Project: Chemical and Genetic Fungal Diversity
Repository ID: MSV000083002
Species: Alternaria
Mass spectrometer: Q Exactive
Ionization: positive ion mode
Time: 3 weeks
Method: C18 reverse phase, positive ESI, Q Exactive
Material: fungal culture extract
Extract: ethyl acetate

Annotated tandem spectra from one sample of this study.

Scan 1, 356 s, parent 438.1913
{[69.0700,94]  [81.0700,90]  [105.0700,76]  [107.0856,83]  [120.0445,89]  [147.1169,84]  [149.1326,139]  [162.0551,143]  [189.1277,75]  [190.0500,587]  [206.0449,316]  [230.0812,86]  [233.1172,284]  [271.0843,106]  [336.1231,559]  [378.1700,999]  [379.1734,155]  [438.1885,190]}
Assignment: Likely formula C25H27NO6 ([M+H]+, ion C25H28NO6+). Estimated probability 0.82.

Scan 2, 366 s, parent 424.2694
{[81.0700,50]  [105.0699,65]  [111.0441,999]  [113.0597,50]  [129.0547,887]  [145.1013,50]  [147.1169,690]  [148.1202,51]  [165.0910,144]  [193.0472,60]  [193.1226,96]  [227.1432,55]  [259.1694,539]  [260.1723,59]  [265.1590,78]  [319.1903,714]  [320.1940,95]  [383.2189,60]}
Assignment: Likely formula C23H34O6 ([M+NH4]+, ion C23H38NO6+). Estimated probability 0.98.

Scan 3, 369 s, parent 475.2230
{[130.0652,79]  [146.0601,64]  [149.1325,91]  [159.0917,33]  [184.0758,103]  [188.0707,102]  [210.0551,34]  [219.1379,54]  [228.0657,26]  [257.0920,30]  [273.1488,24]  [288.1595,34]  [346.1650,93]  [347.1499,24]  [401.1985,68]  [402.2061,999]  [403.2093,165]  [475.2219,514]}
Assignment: Likely formula C28H30N2O5 ([M+H]+, ion C28H31N2O5+). Estimated probability 0.96.

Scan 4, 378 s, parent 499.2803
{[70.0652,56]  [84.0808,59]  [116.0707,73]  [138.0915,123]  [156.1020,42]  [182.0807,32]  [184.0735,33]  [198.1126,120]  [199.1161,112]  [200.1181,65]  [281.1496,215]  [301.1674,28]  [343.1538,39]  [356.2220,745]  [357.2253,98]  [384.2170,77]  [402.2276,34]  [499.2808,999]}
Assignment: Likely formula C28H38N2O6 ([M+H]+, ion C28H39N2O6+). Class: Carboxylic acids and derivatives. Estimated probability 0.94.

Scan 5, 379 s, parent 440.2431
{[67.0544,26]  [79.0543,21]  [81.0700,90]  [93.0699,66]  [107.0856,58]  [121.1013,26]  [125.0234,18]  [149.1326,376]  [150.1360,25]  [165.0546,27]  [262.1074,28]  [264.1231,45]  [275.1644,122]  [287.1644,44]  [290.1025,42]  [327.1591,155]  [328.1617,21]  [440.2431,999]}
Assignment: Tentative composition C26H34NO5+. Estimated probability 0.65.
